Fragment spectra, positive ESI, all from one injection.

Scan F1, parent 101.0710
41.0390 24 C3H5+
56.0499 100 C3H6N+
56.0775 2
68.9428 4
72.0462 2
73.0846 1
84.0441 19 C4H6NO+
Annotation: The ion is C4H9N2O+. Elutes at 33.1 min.

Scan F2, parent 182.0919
56.0504 15 C3H6N+
67.0541 8 C5H7+
68.0500 17 C4H6N+
80.0463 4
83.0602 6 C4H7N2+
95.0606 49 C5H7N2+
109.0756 100 C6H9N2+
136.0859 15 C7H10N3+
137.0687 8
182.0911 25 C8H12N3O2+ precursor
Annotation: Ion C8H12N3O2+, likely [M+H]+ of C8H11N3O2; structure open. Likely class: Carboxylic acids and derivatives. Elutes at 33.2 min.
Candidates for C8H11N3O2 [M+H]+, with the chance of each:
CC1NC(C(=O)O)Cc2[nH]cnc21: 0.36
CC1(C(=O)O)Cc2nc[nH]c2CN1: 0.10
CC1(C(=O)O)NCCc2[nH]cnc21: 0.04
Cn1cnc2c1CC(C(=O)O)NC2: 0.03
other: 0.47

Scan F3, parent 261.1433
67.0534 14
84.0439 63 C4H6NO+
86.0607 12 C4H8NO+
86.0970 100 C5H12N+
102.0526 14
114.0547 17
132.1008 21 C6H14NO2+
198.1116 26 C10H16NO3+
199.0499 14
244.1122 20
Annotation: [M+H]+ of C11H20N2O5. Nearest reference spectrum gamma-Glutamylleucine, CC(C)CC(NC(=O)CCC(N)C(=O)O)C(=O)O; the fit is partial, so an isomer is as likely. Elutes at 33.3 min.

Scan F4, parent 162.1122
43.0191 27
43.0424 2
60.0810 100 C3H10N+
72.0805 6 C4H10N+
98.0579 6
102.0907 37 C5H12NO+
103.0401 95
103.0937 1
162.1115 15 C7H16NO3+ precursor
Annotation: The ion is C7H16NO3+. Elutes at 33.3 min.

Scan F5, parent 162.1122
43.0183 80 C2H3O+
57.0335 24 C3H5O+
59.0735 12
60.0816 100 C3H10N+
84.0448 24 C4H6NO+
85.0273 24 C4H5O2+
102.0916 28 C5H12NO+
103.0389 70 C4H7O3+
121.0493 6
162.1103 20
Annotation: The ion is C7H16NO3+. Elutes at 33.4 min.

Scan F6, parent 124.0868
42.0344 70 C2H4N+
56.0495 24 C3H6N+
66.0344 12 C4H4N+
68.0494 4
82.0529 13
83.0605 100 C4H7N2+
93.0459 5
96.0690 11
107.0617 6
124.0869 49 C6H10N3+ precursor
Annotation: The ion is C6H10N3+. Elutes at 33.5 min.

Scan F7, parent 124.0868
42.0346 45 C2H4N+
56.0497 53 C3H6N+
66.0345 6 C4H4N+
68.0494 4
81.0464 4
83.0602 69 C4H7N2+
96.0682 12
97.0770 14
107.0585 8
124.0867 100 C6H10N3+ precursor
Annotation: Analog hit: 2,3,5-Trimethylpyrazine | Cc1cnc(C)c(C)n1 | [M+H]+ | delta +0.9952 | +N -CH. That gives C6H9N3 ([M+H]+). The scaffold is a hypothesis. Elutes at 33.6 min.

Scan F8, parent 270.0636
43.0185 13 C2H3O+
72.0801 12 C4H10N+
86.0599 12 C4H8NO+
97.0294 31
126.0224 14 C2H8NO3S+
138.0217 100 C3H8NO3S+
143.0563 19
152.0329 14
168.0310 10
204.0326 21 C7H10NO4S+
Annotation: The ion is C8H16NO7S+. Likely class: Organic sulfonic acids and derivatives. Elutes at 33.6 min.
Candidates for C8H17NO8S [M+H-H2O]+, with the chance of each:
O=C(CNCCS(=O)(=O)O)C(O)C(O)C(O)CO: 0.48
O=CC(NCCS(=O)(=O)O)C(O)C(O)C(O)CO (in silico): 0.04
other: 0.48

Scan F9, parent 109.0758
41.0394 24 C3H5+
55.0549 52 C4H7+
65.0376 25 C5H5+
66.9187 16
67.0417 100
80.0484 16 C5H6N+
82.0636 20
92.0502 28 C6H6N+
93.0574 10
109.0749 16 C6H9N2+ precursor
Annotation: Ion C6H9N2+, likely [M+H]+ of C6H8N2; structure open. Elutes at 33.6 min.
Candidates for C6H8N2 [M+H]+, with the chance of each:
2,6-dimethylpyrazine, Cc1cncc(C)n1: 0.05
2-methylidene-1,3-dihydro-1,3-diazepine, C=C1NC=CC=CN1: 0.03
3,6-dimethylpyridazine, Cc1ccc(C)nn1: 0.03
other: 0.89

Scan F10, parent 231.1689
43.0185 25 C2H3O+
43.0554 13
62.0588 17
70.0647 100 C4H8N+
116.0703 43 C5H10NO2+
121.0728 4
149.0691 16
149.0879 9
173.1280 13 C8H17N2O2+
190.1181 5
Annotation: The ion is C11H23N2O3+. Elutes at 33.8 min.

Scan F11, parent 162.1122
43.0179 100 C2H3O+
43.0380 3
57.0343 28 C3H5O+
60.0810 71 C3H10N+
80.0481 6
85.0300 65
88.0744 24
102.0911 53 C5H12NO+
103.0390 96 C4H7O3+
162.1127 80 C7H16NO3+ precursor
Annotation: The ion is C7H16NO3+. Elutes at 33.9 min.

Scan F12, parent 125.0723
42.0340 100 C2H4N+
42.0601 2
58.0646 51 C3H8N+
67.0275 35
83.0599 29 C4H7N2+
83.0975 1
84.0441 63 C4H6NO+
84.0610 27
97.0288 35
108.1255 5
Annotation: The ion is C6H9N2O+. Elutes at 34.0 min.

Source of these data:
Organism or sample type: Homo sapiens
Mass spectrometer: 6545 Q-TOF LC/MS
This injection: dose: 8 uL injection
Dataset: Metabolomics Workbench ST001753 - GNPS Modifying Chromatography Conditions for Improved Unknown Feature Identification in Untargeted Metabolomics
Keywords: GNPS
